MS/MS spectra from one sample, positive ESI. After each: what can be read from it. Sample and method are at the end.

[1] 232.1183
90.0550 60
98.0966 69 C6H12N+
101.0599 145
126.0917 999 C7H12NO+
127.0949 77
130.0502 48 C5H8NO3+
144.1022 296 C7H14NO2+
154.0865 358 C8H12NO2+
172.0970 557 C8H14NO3+
173.1006 50
190.1078 633 C8H16NO4+
191.1113 50
What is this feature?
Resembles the [M+H]+ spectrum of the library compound (CC(=O)OC(C)C(NC(C)C(=O)O)C(=O)O, m/z 234.0972); the precursor differs by +CH2 -O. Likely C10H17NO5, observed as [M+H]+. The link is tentative. Eluted at 123 s.

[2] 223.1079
55.0548 46 C4H7+
58.0656 44 C3H8N+
93.0700 55 C7H9+
101.0599 71 C5H9O2+
119.0494 34 C8H7O+
121.0651 47 C8H9O+
123.0556 218 C6H7N2O+
150.0916 31 C9H12NO+
162.0914 85 C10H12NO+
165.0549 55 C9H9O3+
176.0709 48 C10H10NO2+
180.1023 255 C10H14NO2+
194.0817 42 C10H12NO3+
223.1080 999 C11H15N2O3+ (precursor)
What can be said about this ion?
Composition C11H15N2O3+; not identified further. Estimated probability 0.95. Eluted at 124 s.

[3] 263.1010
70.0654 140 C4H8N+
72.0811 999 C4H10N+
87.0442 282 C4H7O2+
116.0708 586 C5H10NO2+
120.0811 583 C8H10N+
130.0503 350 C5H8NO3+
164.0709 136 C9H10NO2+
176.0709 446 C10H10NO2+
183.1386 140
218.0815 140
245.0905 465 C11H14N2NaO3+
245.1288 203
246.1127 127
263.1007 312 C11H16N2NaO4+ (precursor)
Annotation?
Composition C11H16N2NaO4+; not identified further. Another ion of the same compound would help confirm this. Estimated probability 0.90. Eluted at 125 s.

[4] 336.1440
55.0548 156 C4H7+
70.0655 124 C4H8N+
81.0336 151 C5H5O+
101.0598 296 C5H9O2+
136.0761 168 C8H10NO+
180.1028 147 C10H14NO2+
200.0712 830 C12H10NO2+
218.0815 237 C12H12NO3+
219.1133 140
276.1347 199
303.1415 257
318.1331 999 C17H20NO5+
319.1385 189
336.1444 763 C17H22NO6+ (precursor)
Identity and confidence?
Level 4: C17H21NO6 | [M+H]+. Eluted at 127 s.

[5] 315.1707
86.0966 176 C5H12N+
87.0442 370 C4H7O2+
116.0708 427 C5H10NO2+
120.0811 859 C8H10N+
149.0600 229 C9H9O2+
155.1183 140 C8H15N2O+
162.0915 999 C10H12NO+
173.1288 194 C8H17N2O2+
270.1125 149 C16H16NO3+
281.1025 147
297.1602 619 C18H21N2O2+
298.1074 208
298.1639 143
315.1707 232 C18H23N2O3+ (precursor)
What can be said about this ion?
C18H23N2O3+; most likely C18H22N2O3 as [M+H]+. No structure assigned. Estimated probability 0.81. Eluted at 127 s.

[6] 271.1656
55.0547 13 C4H7+
81.0337 128 C5H5O+
94.0652 30 C6H8N+
101.0598 16 C5H9O2+
112.0759 13 C6H10NO+
112.1123 22 C7H14N+
126.0916 24 C7H12NO+
136.0761 54 C8H10NO+
142.0324 23
144.1022 31 C7H14NO2+
154.0866 37 C8H12NO2+
171.1130 17 C8H15N2O2+
253.1553 14 C13H21N2O3+
271.1655 999 C13H23N2O4+ (precursor)
What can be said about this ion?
Best ion formula, uncertain: C13H23N2O4+. Estimated probability 0.79. Eluted at 128 s.

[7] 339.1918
55.0548 133 C4H7+
70.0655 127 C4H8N+
81.0337 188 C5H5O+
84.0445 114 C4H6NO+
84.0809 106 C5H10N+
96.0444 260 C5H6NO+
101.0598 221 C5H9O2+
111.0441 130 C6H7O2+
116.0708 107 C5H10NO2+
139.0870 117 C7H11N2O+
205.0975 267 C11H13N2O2+
239.1394 173 C12H19N2O3+
241.1182 162 C11H17N2O4+
339.1916 999 C17H27N2O5+ (precursor)
Identity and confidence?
Best ion formula, uncertain: C17H27N2O5+. Estimated probability 0.85. Eluted at 133 s.

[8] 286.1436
55.0548 113 C4H7+
83.0493 36 C5H7O+
101.0599 152 C5H9O2+
116.0709 34 C5H10NO2+
150.0916 45 C9H12NO+
168.1022 33 C9H14NO2+
177.0550 18 C10H9O3+
186.0918 431 C12H12NO+
187.0952 63
268.1183 33
286.1441 999 C17H20NO3+ (precursor)
Identity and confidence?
Composition C17H20NO3+; not identified further. Estimated probability 1.00. Eluted at 137 s.

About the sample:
Species: Homo sapiens
Mass spectrometer: Q Exactive
Study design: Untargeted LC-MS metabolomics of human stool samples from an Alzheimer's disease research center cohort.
Material: stool
Project: U19 Stanford ADRC Samples
Keywords: metabolomics, stool samples
